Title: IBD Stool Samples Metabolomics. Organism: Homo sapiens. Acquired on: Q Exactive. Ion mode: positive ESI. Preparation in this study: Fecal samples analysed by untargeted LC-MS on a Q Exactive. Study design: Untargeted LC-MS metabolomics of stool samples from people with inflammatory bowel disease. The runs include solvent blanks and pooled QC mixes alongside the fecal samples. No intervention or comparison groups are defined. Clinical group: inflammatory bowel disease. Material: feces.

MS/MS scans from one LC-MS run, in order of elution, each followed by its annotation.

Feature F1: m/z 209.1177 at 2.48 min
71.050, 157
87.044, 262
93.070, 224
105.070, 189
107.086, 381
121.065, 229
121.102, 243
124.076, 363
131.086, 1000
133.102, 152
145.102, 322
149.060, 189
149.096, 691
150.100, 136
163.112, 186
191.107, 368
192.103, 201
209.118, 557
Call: The ion is C12H17O3+. Confidence 1.00.
Fragment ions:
- m/z 209.118 C12H17O3+ precursor
- m/z 191.107 C12H15O2+ loss of H2O
- m/z 163.112 C11H15O+ loss of CH2O2
- m/z 149.096 C10H13O+ loss of C2H4O2
- m/z 149.060 C9H9O2+ loss of C3H8O
- m/z 145.102 C11H13+ loss of CH2O2 + H2O
- m/z 133.102 C10H13+ loss of C2H4O3
- m/z 131.086 C10H11+ loss of C2H6O3
- m/z 121.102 C9H13+ loss of C3H4O3
- m/z 121.065 C8H9O+ loss of C4H8O2
- m/z 107.086 C8H11+ loss of C4H6O3
- m/z 105.070 C8H9+ loss of C4H8O3
- m/z 93.070 C7H9+ loss of C5H8O3
- m/z 87.044 C4H7O2+ loss of C8H10O
- m/z 71.050 C4H7O+ loss of C8H10O2

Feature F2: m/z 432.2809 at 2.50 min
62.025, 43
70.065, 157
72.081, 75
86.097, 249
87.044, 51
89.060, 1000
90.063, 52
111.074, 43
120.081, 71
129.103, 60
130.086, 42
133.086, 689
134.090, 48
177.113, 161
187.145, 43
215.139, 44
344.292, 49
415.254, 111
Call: The ion is C18H42NO10+. Class: Organooxygen compounds. Confidence 1.00.
Fragment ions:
- m/z 415.254 C18H39O10+ loss of NH3
- m/z 177.113 C8H17O4+
- m/z 133.086 C6H13O3+
- m/z 89.060 C4H9O2+
- m/z 87.044 C4H7O2+

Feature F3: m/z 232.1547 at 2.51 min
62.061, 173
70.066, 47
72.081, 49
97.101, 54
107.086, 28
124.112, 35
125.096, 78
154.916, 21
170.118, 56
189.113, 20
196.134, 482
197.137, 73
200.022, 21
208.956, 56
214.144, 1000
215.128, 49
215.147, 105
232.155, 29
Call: The ion is C11H22NO4+. Confidence 1.00.
Fragment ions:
- m/z 232.155 C11H22NO4+ precursor
- m/z 215.128 C11H19O4+ loss of NH3
- m/z 214.144 C11H20NO3+ loss of H2O
- m/z 196.134 C11H18NO2+ loss of 2 H2O
- m/z 170.118 C9H16NO2+ loss of C2H6O2
- m/z 125.096 C8H13O+ loss of C3H9NO3
- m/z 97.101 C7H13+ loss of C4H9NO4
- m/z 72.081 C4H10N+ loss of C7H12O4
- m/z 70.066 C4H8N+ loss of C7H14O4
- m/z 62.061 C2H8NO+ loss of C9H14O3

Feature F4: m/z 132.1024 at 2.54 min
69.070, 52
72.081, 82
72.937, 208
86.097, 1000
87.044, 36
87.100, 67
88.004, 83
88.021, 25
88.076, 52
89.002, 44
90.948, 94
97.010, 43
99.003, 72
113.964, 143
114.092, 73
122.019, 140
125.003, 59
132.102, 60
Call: Ion C6H14NO2+, likely [M+H]+ of C6H13NO2; structure open. Class: Carboxylic acids and derivatives. Confidence 0.97.
Fragment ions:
- m/z 132.102 C6H14NO2+ precursor
- m/z 114.092 C6H12NO+ loss of H2O
- m/z 88.076 C4H10NO+ loss of C2H4O
- m/z 86.097 C5H12N+ loss of CH2O2
- m/z 72.081 C4H10N+ loss of C2H4O2
- m/z 69.070 C5H9+ loss of CH5NO2
Possible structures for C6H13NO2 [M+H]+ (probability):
- Leucine, CC(C)CC(N)C(=O)O: 0.29
- Isoleucine, CCC(C)C(N)C(=O)O: 0.12
- Norleucine, CCCCC(N)C(=O)O: 0.05
- none of these: 0.54

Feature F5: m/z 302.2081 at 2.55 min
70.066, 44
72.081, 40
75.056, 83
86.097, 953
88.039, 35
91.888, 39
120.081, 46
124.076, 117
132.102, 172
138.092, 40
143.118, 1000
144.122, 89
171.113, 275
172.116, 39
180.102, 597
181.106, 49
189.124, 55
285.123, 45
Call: Ion C14H28N3O4+, likely [M+H]+ of C14H27N3O4; structure open. Confidence 0.98.
Fragment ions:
- m/z 189.124 C8H17N2O3+ loss of C6H11NO
- m/z 171.113 C8H15N2O2+ loss of C6H13NO2
- m/z 143.118 C7H15N2O+ loss of C7H13NO3
- m/z 132.102 C6H14NO2+ loss of C8H14N2O2
- m/z 124.076 C7H10NO+ loss of C7H18N2O3
- m/z 120.081 C8H10N+ loss of C6H18N2O4
- m/z 86.097 C5H12N+
- m/z 75.056 C2H7N2O+
- m/z 72.081 C4H10N+
- m/z 70.066 C4H8N+
Possible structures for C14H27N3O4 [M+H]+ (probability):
- Gly-Ile-Ile, CCC(C)C(NC(=O)C(NC(=O)CN)C(C)CC)C(=O)O: 0.07
- Gly-Leu-Ile, CCC(C)C(NC(=O)C(CC(C)C)NC(=O)CN)C(=O)O: 0.04
- Gly-Ile-Leu, CCC(C)C(NC(=O)CN)C(=O)NC(CC(C)C)C(=O)O: 0.03
- none of these: 0.86

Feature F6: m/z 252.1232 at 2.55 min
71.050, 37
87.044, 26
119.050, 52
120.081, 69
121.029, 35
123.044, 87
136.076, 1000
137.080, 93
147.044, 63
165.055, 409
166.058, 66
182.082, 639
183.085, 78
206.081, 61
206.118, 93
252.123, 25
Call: Tyr-C4:0, C13H17NO4, [M+H]+, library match (level 2). SMILES CCCC(=O)NC(Cc1ccc(O)cc1)C(=O)O Stereochemistry is not determined.
Fragment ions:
- m/z 252.123 C13H18NO4+ precursor
- m/z 206.118 C12H16NO2+ loss of CH2O2
- m/z 182.082 C9H12NO3+ (*NC(Cc1ccc(O)cc1)C(=O)O)
- m/z 165.055 C9H9O3+ (*C(Cc1ccc(O)cc1)C(=O)O)
- m/z 147.044 C9H7O2+ loss of C4H11NO2
- m/z 136.076 C8H10NO+ tyrosine immonium
- m/z 123.044 C7H7O2+ loss of C6H11NO2
- m/z 120.081 C8H10N+ phenylalanine immonium
- m/z 119.050 C8H7O+ loss of C5H11NO3
- m/z 87.044 C4H7O2+ loss of C9H11NO2
- m/z 71.050 C4H7O+ (*C(=O)CCC)

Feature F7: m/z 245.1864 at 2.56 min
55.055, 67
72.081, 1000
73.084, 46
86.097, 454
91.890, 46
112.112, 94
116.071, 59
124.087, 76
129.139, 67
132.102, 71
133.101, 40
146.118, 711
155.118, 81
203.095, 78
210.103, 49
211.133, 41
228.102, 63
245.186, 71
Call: Ion C12H25N2O3+, likely [M+H]+ of C12H24N2O3; structure open. Class: Carboxylic acids and derivatives. Confidence 0.96.
Fragment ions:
- m/z 245.186 C12H25N2O3+ precursor
- m/z 155.118 C8H15N2O+ loss of C4H10O2
- m/z 146.118 C7H16NO2+ loss of C5H9NO
- m/z 133.101 C10H13+ loss of C2H12N2O3
- m/z 132.102 C6H14NO2+ loss of C6H11NO
- m/z 129.139 C7H17N2+ loss of C5H8O3
- m/z 116.071 C5H10NO2+ loss of C7H15NO
- m/z 112.112 C7H14N+ loss of C5H11NO3
- m/z 86.097 C5H12N+ loss of C7H13NO3
- m/z 72.081 C4H10N+ loss of C8H15NO3
- m/z 55.055 C4H7+ loss of C8H18N2O3

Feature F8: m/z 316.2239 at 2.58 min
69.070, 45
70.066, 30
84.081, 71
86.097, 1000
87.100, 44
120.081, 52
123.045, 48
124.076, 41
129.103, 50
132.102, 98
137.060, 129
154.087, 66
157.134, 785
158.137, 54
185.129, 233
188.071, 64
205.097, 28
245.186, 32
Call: Ion C15H30N3O4+, likely [M+H]+ of C15H29N3O4; structure open. Confidence 0.97.
Fragment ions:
- m/z 185.129 C9H17N2O2+ loss of C6H13NO2
- m/z 157.134 C8H17N2O+ loss of C7H13NO3
- m/z 154.087 C8H12NO2+ loss of C7H18N2O2
- m/z 137.060 C8H9O2+ loss of C7H21N3O2
- m/z 132.102 C6H14NO2+ loss of C9H16N2O2
- m/z 129.103 C6H13N2O+ loss of C9H17NO3
- m/z 124.076 C7H10NO+ loss of C8H20N2O3
- m/z 123.045 C7H7O2+ loss of C8H23N3O2
- m/z 120.081 C8H10N+ loss of C7H20N2O4
- m/z 86.097 C5H12N+
- m/z 84.081 C5H10N+
- m/z 69.070 C5H9+
Possible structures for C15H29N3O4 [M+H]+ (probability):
- Ala-Ile-Ile, CCC(C)C(NC(=O)C(NC(=O)C(C)N)C(C)CC)C(=O)O: 0.08
- Ala-Ile-Leu, CCC(C)C(NC(=O)C(C)N)C(=O)NC(CC(C)C)C(=O)O: 0.06
- Ala-Leu-Ile, CCC(C)C(NC(=O)C(CC(C)C)NC(=O)C(C)N)C(=O)O: 0.05
- Ala-Leu-Leu, CC(C)CC(NC(=O)C(CC(C)C)NC(=O)C(C)N)C(=O)O: 0.03
- none of these: 0.78

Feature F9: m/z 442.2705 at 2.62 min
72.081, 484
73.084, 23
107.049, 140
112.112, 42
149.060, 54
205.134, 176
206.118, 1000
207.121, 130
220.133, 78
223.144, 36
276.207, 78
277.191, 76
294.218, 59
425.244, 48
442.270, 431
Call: Ion C25H36N3O4+, likely [M+H]+ of C25H35N3O4; structure open. Class: Phenols. Confidence 0.96.
Fragment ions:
- m/z 442.270 C25H36N3O4+ precursor
- m/z 425.244 C25H33N2O4+ loss of NH3
- m/z 294.218 C16H28N3O2+ loss of C9H8O2
- m/z 277.191 C16H25N2O2+ loss of C9H11NO2
- m/z 276.207 C16H26N3O+ loss of C9H10O3
- m/z 220.133 C13H18NO2+
- m/z 206.118 C12H16NO2+
- m/z 205.134 C12H17N2O+
- m/z 149.060 C9H9O2+
- m/z 112.112 C7H14N+
- m/z 107.049 C7H7O+
- m/z 72.081 C4H10N+
Possible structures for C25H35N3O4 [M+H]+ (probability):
- NCCCCN(CCCNC(=O)CCc1ccc(O)cc1)C(=O)CCc1ccc(O)cc1 (in silico): 0.17
- O=C(CCc1ccc(O)cc1)NCCCCNCCCNC(=O)CCc1ccc(O)cc1 (in silico): 0.03
- none of these: 0.80

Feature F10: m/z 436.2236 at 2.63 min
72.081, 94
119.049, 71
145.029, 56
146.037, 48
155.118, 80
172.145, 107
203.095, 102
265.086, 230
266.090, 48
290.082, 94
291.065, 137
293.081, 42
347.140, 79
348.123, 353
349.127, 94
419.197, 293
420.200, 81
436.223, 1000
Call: Ion C25H30N3O4+, likely [M+H]+ of C25H29N3O4; structure open. Confidence 0.94.
Fragment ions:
- m/z 436.223 C25H30N3O4+ precursor
- m/z 419.197 C25H27N2O4+ loss of NH3
- m/z 348.123 C21H18NO4+ loss of C4H12N2
- m/z 347.140 C21H19N2O3+ loss of C4H11NO
- m/z 293.081 C18H13O4+ loss of C7H17N3
- m/z 291.065 C18H11O4+ loss of C7H19N3
- m/z 290.082 C18H12NO3+ loss of C7H18N2O
- m/z 265.086 C17H13O3+ loss of C8H17N3O
- m/z 203.095 C12H13NO2+•
- m/z 172.145 C8H18N3O+
- m/z 155.118 C8H15N2O+
- m/z 146.037 C9H6O2+•
- m/z 145.029 C9H5O2+
- m/z 119.049 C8H7O+
- m/z 72.081 C4H10N+
Possible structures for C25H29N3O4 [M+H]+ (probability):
- Cadabicine, O=C1C=Cc2ccc(O)c(c2)Oc2ccc(cc2)C=CC(=O)NCCCNCCCCN1: 0.19
- O=C1C=Cc2ccc(cc2)Oc2cc(ccc2O)C=CC(=O)NCCCNCCCCN1 (in silico): 0.06
- none of these: 0.75

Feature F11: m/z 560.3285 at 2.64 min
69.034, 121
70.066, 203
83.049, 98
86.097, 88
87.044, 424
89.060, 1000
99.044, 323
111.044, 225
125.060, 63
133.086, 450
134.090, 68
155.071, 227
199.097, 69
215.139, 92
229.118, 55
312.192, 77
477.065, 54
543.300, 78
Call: The ion is C24H50NO13+. Confidence 0.99.
Fragment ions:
- m/z 199.097 C10H15O4+
- m/z 155.071 C8H11O3+
- m/z 133.086 C6H13O3+
- m/z 125.060 C7H9O2+
- m/z 111.044 C6H7O2+
- m/z 99.044 C5H7O2+
- m/z 89.060 C4H9O2+
- m/z 87.044 C4H7O2+
- m/z 83.049 C5H7O+
- m/z 69.034 C4H5O+

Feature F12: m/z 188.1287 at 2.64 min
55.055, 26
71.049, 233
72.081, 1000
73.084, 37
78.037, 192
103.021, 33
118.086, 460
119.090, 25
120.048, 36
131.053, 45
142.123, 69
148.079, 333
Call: Ion C9H18NO3+, likely [M+H]+ of C9H17NO3; structure open. Class: Carboxylic acids and derivatives. Confidence 0.95.
Fragment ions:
- m/z 142.123 C8H16NO+ loss of CH2O2
- m/z 118.086 C5H12NO2+ loss of C4H6O
- m/z 72.081 C4H10N+ loss of C5H8O3
- m/z 71.049 C4H7O+ loss of C5H11NO2
Possible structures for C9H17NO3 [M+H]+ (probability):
- 2-(butanoylamino)pentanoic acid, CCCC(=O)NC(CCC)C(=O)O: 0.06
- 3-methyl-2-(2-methylpropanoylamino)butanoic acid, CC(C)C(=O)NC(C(=O)O)C(C)C: 0.06
- Val-C4:0, CCCC(=O)NC(C(=O)O)C(C)C (in silico): 0.04
- none of these: 0.84

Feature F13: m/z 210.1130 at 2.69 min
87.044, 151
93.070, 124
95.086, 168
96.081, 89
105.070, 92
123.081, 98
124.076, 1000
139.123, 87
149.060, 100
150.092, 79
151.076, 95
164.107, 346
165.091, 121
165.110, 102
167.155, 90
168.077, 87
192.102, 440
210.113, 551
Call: The ion is C11H16NO3+. Confidence 0.98.
Fragment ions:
- m/z 210.113 C11H16NO3+ precursor
- m/z 192.102 C11H14NO2+ loss of H2O
- m/z 165.091 C10H13O2+ loss of CH3NO
- m/z 164.107 C10H14NO+ loss of CH2O2
- m/z 151.076 C9H11O2+ loss of C2H5NO
- m/z 150.092 C9H12NO+ loss of C2H4O2
- m/z 149.060 C9H9O2+ loss of C2H7NO
- m/z 124.076 C7H10NO+ loss of C4H6O2
- m/z 123.081 C8H11O+ loss of C3H5NO2
- m/z 105.070 C8H9+ loss of C3H7NO3
- m/z 96.081 C6H10N+ loss of C5H6O3
- m/z 95.086 C7H11+ loss of C4H5NO3
- m/z 93.070 C7H9+ loss of C4H7NO3
- m/z 87.044 C4H7O2+ loss of C7H9NO

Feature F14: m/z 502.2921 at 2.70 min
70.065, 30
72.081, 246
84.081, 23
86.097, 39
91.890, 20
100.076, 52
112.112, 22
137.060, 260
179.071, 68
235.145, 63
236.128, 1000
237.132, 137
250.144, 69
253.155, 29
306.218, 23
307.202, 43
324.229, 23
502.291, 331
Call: Ion C27H40N3O6+, likely [M+H]+ of C27H39N3O6; structure open. Class: Phenols. Confidence 0.97.
Fragment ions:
- m/z 502.291 C27H40N3O6+ precursor
- m/z 307.202 C17H27N2O3+ loss of C10H13NO3
- m/z 250.144 C14H20NO3+
- m/z 236.128 C13H18NO3+
- m/z 235.145 C13H19N2O2+
- m/z 179.071 C10H11O3+
- m/z 137.060 C8H9O2+
- m/z 100.076 C5H10NO+
- m/z 72.081 C4H10N+
Possible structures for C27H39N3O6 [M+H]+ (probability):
- COc1cc(CCC(=O)NCCCCNCCCNC(=O)CCc2ccc(O)c(OC)c2)ccc1O (in silico): 0.16
- COc1ccc(CCC(=O)NCCCCNCCCNC(=O)CCc2ccc(OC)c(O)c2)cc1O (in silico): 0.03
- none of these: 0.81

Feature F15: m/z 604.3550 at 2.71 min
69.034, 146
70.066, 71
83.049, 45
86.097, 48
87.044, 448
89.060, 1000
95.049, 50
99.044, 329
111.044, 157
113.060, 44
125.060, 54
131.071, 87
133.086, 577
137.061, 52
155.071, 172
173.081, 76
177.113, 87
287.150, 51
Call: Ion C26H54NO14+, likely [M+NH4]+ of C26H50O14; structure open. Confidence 0.94.
Fragment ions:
- m/z 287.150 C14H23O6+
- m/z 177.113 C8H17O4+
- m/z 173.081 C8H13O4+
- m/z 155.071 C8H11O3+
- m/z 137.061 C8H9O2+
- m/z 133.086 C6H13O3+
- m/z 131.071 C6H11O3+
- m/z 125.060 C7H9O2+
- m/z 113.060 C6H9O2+
- m/z 111.044 C6H7O2+
- m/z 99.044 C5H7O2+
- m/z 95.049 C6H7O+
- m/z 89.060 C4H9O2+
- m/z 87.044 C4H7O2+
- m/z 83.049 C5H7O+
- m/z 69.034 C4H5O+

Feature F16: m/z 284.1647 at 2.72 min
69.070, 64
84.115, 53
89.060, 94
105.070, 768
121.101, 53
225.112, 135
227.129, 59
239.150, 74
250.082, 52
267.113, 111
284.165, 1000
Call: The ion is C18H22NO2+. Confidence 0.96.
Fragment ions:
- m/z 284.165 C18H22NO2+ precursor
- m/z 121.101 C9H13+ loss of C9H9NO2
- m/z 105.070 C8H9+ loss of C10H13NO2
- m/z 69.070 C5H9+

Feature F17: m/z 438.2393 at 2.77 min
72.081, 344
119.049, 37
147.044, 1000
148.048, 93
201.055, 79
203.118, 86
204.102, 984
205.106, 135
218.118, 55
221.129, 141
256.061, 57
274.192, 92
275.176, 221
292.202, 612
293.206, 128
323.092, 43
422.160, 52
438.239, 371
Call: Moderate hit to Dicoumaroyl Spermidine, O=C(C=Cc1ccc(O)cc1)NCCCCNCCCNC(=O)C=Cc1ccc(O)cc1; C25H31N3O4 as [M+H]+. The formula is firmer than the structure. Belongs to Benzenoids / Benzene and substituted derivatives.
Fragment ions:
- m/z 438.239 C25H32N3O4+ precursor
- m/z 292.202 C16H26N3O2+ loss of C9H6O2
- m/z 275.176 C16H23N2O2+ loss of C9H9NO2
- m/z 274.192 C16H24N3O+ loss of C9H8O3
- m/z 221.129 C12H17N2O2+
- m/z 204.102 C12H14NO2+
- m/z 203.118 C12H15N2O+
- m/z 147.044 C9H7O2+
- m/z 119.049 C8H7O+
- m/z 72.081 C4H10N+

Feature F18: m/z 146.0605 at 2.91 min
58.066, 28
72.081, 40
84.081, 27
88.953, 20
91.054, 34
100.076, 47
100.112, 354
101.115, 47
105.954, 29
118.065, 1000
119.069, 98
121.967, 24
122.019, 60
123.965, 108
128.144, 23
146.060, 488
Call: The ion is C9H8NO+. Class: Indoles and derivatives. Confidence 1.00.
Fragment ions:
- m/z 146.060 C9H8NO+ precursor
- m/z 118.065 C8H8N+ loss of CO

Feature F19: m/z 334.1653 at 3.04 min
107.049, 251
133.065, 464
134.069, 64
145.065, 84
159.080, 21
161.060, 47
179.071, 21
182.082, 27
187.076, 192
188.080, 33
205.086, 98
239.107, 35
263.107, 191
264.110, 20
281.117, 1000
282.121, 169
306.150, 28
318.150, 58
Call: Ion C18H24NO5+, likely [M+NH4]+ of C18H20O5; structure open. Confidence 0.97.
Fragment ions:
- m/z 281.117 C18H17O3+ loss of 2 H2O + NH3
- m/z 263.107 C18H15O2+ loss of H9NO3
- m/z 205.086 C12H13O3+ loss of C6H11NO2
- m/z 187.076 C12H11O2+ loss of C6H13NO3
- m/z 161.060 C10H9O2+ loss of C8H15NO3
- m/z 145.065 C10H9O+ loss of C8H15NO4
- m/z 133.065 C9H9O+
- m/z 107.049 C7H7O+

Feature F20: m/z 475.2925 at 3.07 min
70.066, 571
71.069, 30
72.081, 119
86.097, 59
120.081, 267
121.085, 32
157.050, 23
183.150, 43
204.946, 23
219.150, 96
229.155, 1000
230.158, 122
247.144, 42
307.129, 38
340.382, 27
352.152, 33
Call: Ion C25H39N4O5+, likely [M+H]+ of C25H38N4O5; structure open. Confidence 1.00.
Fragment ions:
- m/z 247.144 C14H19N2O2+
- m/z 229.155 C11H21N2O3+
- m/z 219.150 C13H19N2O+
- m/z 183.150 C10H19N2O+
- m/z 120.081 C8H10N+
- m/z 86.097 C5H12N+
- m/z 72.081 C4H10N+
- m/z 70.066 C4H8N+
Possible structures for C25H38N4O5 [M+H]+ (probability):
- CCC(C)C(NC(=O)C1CCCN1C(=O)C(Cc1ccccc1)NC(=O)C(N)C(C)C)C(=O)O (in silico): 0.08
- CC(C)CC(NC(=O)C1CCCN1C(=O)C(Cc1ccccc1)NC(=O)C(N)C(C)C)C(=O)O (in silico): 0.07
- none of these: 0.85

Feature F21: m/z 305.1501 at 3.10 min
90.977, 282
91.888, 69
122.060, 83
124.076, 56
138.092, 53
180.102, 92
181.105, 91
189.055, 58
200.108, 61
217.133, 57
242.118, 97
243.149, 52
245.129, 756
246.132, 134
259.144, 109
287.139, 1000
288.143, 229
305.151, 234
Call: Ion C16H21N2O4+, likely [M+H]+ of C16H20N2O4; structure open. Class: Pyrrolines. Confidence 0.95.
Fragment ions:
- m/z 305.151 C16H21N2O4+ precursor
- m/z 287.139 C16H19N2O3+ loss of H2O
- m/z 259.144 C15H19N2O2+ loss of CH2O2
- m/z 245.129 C14H17N2O2+ loss of C2H4O2
- m/z 243.149 C15H19N2O+ loss of CH2O3
- m/z 242.118 C15H16NO2+ loss of CH5NO2
- m/z 217.133 C13H17N2O+ loss of C3H4O3
- m/z 200.108 C13H14NO+ loss of C3H7NO3
- m/z 189.055 C11H9O3+ loss of C5H12N2O
- m/z 180.102 C10H14NO2+ loss of C6H7NO2
- m/z 138.092 C8H12NO+ loss of C8H9NO3
- m/z 124.076 C7H10NO+ loss of C9H11NO3
- m/z 122.060 C7H8NO+ loss of C9H13NO3
Possible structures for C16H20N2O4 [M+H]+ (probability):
- CCC1=C(C=C2NC(=O)C(CCC(=O)O)=C2C)NC(=O)C1C: 0.14
- CCC1C(=O)NC(C=C2NC(=O)C(CCC(=O)O)=C2C)=C1C: 0.14
- none of these: 0.72

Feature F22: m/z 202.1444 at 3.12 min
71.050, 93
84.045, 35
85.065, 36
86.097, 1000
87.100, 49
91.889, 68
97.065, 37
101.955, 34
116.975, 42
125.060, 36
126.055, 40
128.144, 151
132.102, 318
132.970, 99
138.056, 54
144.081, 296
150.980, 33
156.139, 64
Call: Ion C10H20NO3+, likely [M+H]+ of C10H19NO3; structure open. Class: Carboxylic acids and derivatives. Confidence 0.92.
Fragment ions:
- m/z 156.139 C9H18NO+ loss of CH2O2
- m/z 132.102 C6H14NO2+ loss of C4H6O
- m/z 128.144 C8H18N+ loss of C2H2O3
- m/z 86.097 C5H12N+ loss of C5H8O3
- m/z 71.050 C4H7O+ loss of C6H13NO2

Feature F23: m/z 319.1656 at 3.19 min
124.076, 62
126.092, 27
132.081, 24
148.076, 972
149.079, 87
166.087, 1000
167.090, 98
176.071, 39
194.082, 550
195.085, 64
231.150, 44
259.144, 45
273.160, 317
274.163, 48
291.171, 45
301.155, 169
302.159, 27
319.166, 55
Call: Ion C17H23N2O4+, likely [M+H]+ of C17H22N2O4; structure open. Confidence 0.96.
Fragment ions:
- m/z 319.166 C17H23N2O4+ precursor
- m/z 301.155 C17H21N2O3+ loss of H2O
- m/z 291.171 C16H23N2O3+ loss of CO
- m/z 273.160 C16H21N2O2+ loss of CH2O2
- m/z 259.144 C15H19N2O2+ loss of C2H4O2
- m/z 231.150 C14H19N2O+ loss of C3H4O3
- m/z 194.082 C10H12NO3+ loss of C7H11NO
- m/z 166.087 C9H12NO2+ loss of C8H11NO2
- m/z 148.076 C9H10NO+ loss of C8H13NO3
- m/z 124.076 C7H10NO+ loss of C10H13NO3

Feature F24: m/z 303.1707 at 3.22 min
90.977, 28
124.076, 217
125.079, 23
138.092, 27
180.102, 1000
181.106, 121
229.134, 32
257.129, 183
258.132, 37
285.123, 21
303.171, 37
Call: Tentative composition C17H23N2O3+. Confidence 0.53.
Fragment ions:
- m/z 303.171 C17H23N2O3+ precursor
- m/z 257.129 C15H17N2O2+ loss of C2H6O
- m/z 180.102 C10H14NO2+ loss of C7H9NO
- m/z 124.076 C7H10NO+ loss of C10H13NO2

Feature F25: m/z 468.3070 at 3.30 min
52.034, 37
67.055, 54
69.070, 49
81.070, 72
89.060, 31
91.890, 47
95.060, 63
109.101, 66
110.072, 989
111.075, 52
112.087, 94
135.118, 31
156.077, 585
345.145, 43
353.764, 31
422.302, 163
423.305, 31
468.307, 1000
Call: Ion C24H42N3O6+, likely [M+H]+ of C24H41N3O6; structure open. Confidence 0.92.
Fragment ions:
- m/z 468.307 C24H42N3O6+ precursor
- m/z 422.302 C23H40N3O4+ loss of CH2O2
- m/z 156.077 C6H10N3O2+
- m/z 112.087 C5H10N3+
- m/z 110.072 C5H8N3+
- m/z 109.101 C8H13+
- m/z 95.060 C5H7N2+
- m/z 81.070 C6H9+
- m/z 69.070 C5H9+
- m/z 67.055 C5H7+

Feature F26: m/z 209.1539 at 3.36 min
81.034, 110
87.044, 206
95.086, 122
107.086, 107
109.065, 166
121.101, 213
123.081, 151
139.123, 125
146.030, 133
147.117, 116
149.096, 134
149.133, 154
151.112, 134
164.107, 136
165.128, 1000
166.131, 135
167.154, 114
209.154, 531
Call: The ion is C13H21O2+. Confidence 0.98.
Fragment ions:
- m/z 209.154 C13H21O2+ precursor
- m/z 165.128 C11H17O+ loss of C2H4O
- m/z 151.112 C10H15O+ loss of C3H6O
- m/z 149.133 C11H17+ loss of C2H4O2
- m/z 149.096 C10H13O+ loss of C3H8O
- m/z 147.117 C11H15+ loss of C2H6O2
- m/z 123.081 C8H11O+ loss of C5H10O
- m/z 121.101 C9H13+ loss of C4H8O2
- m/z 109.065 C7H9O+ loss of C6H12O
- m/z 107.086 C8H11+ loss of C5H10O2
- m/z 95.086 C7H11+ loss of C6H10O2
- m/z 87.044 C4H7O2+ loss of C9H14
- m/z 81.034 C5H5O+ loss of C8H16O
Possible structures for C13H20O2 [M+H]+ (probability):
- CC1=C(C(=O)CC(C)O)C(C)(C)CC=C1: 0.14
- 8-(3-methylbut-2-enyl)-1,4-dioxaspiro[4.5]dec-7-ene, CC(C)=CCC1=CCC2(CC1)OCCO2: 0.03
- none of these: 0.83

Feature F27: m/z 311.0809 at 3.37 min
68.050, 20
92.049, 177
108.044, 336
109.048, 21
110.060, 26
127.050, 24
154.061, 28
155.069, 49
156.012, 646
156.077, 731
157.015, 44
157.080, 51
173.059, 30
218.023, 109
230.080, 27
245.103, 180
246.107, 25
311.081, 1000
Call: [M+H]+ of Sulfadimethoxine (C12H14N4O4S); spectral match. COc1cc(NS(=O)(=O)c2ccc(N)cc2)nc(OC)n1 The isomer Sulfadoxine (COc1ncnc(NS(=O)(=O)c2ccc(N)cc2)c1OC) fits about as well.
Fragment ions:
- m/z 311.081 C12H15N4O4S+ precursor
- m/z 245.103 C12H13N4O2+ loss of H2O2S
- m/z 218.023 C6H8N3O4S+ loss of C6H7N
- m/z 156.077 C6H10N3O2+ loss of C6H5NO2S
- m/z 156.012 C6H6NO2S+ loss of C6H9N3O2
- m/z 154.061 C6H8N3O2+ loss of C6H7NO2S
- m/z 127.050 C5H7N2O2+ loss of C7H8N2O2S
- m/z 110.060 C6H8NO+
- m/z 108.044 C6H6NO+
- m/z 92.049 C6H6N+

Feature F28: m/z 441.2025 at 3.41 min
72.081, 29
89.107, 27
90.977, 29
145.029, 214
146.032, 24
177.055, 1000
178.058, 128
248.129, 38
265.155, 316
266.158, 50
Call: Neutral formula C24H28N2O6 ([M+H]+); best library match Diferuloyl putrescine, SMILES COc1cc(C=CC(=O)NCCCCNC(=O)C=Cc2ccc(O)c(OC)c2)ccc1O.
Fragment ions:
- m/z 265.155 C14H21N2O3+ (*NCCCCNC(=O)C=Cc1ccc(O)c(OC)c1)
- m/z 248.129 C14H18NO3+ (*CCCCNC(=O)C=Cc1ccc(O)c(OC)c1)
- m/z 177.055 C10H9O3+ feruloyl acylium
- m/z 145.029 C9H5O2+

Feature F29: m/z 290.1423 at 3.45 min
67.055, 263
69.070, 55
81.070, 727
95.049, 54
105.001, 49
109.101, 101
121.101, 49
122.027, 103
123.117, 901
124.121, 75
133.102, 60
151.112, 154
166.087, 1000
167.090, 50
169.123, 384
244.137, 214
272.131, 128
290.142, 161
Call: Ion C13H24NO4S+, likely [M+H]+ of C13H23NO4S; structure open. Class: Carboxylic acids and derivatives. Confidence 0.75.
Fragment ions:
- m/z 290.142 C13H24NO4S+ precursor
- m/z 272.131 C13H22NO3S+ loss of H2O
- m/z 244.137 C12H22NO2S+ loss of CH2O2
- m/z 169.123 C10H17O2+ loss of C3H7NO2S
- m/z 166.087 C9H12NO2+ loss of C4H12O2S
- m/z 151.112 C10H15O+ loss of C3H9NO3S
- m/z 133.102 C10H13+ loss of C3H11NO4S
- m/z 123.117 C9H15+ loss of C4H9NO4S
- m/z 122.027 C3H8NO2S+ loss of C10H16O2
- m/z 121.101 C9H13+ loss of C4H11NO4S
- m/z 109.101 C8H13+ loss of C5H11NO4S
- m/z 105.001 C3H5O2S+ loss of C10H19NO2
- m/z 95.049 C6H7O+ loss of C7H17NO3S
- m/z 81.070 C6H9+
- m/z 69.070 C5H9+
- m/z 67.055 C5H7+
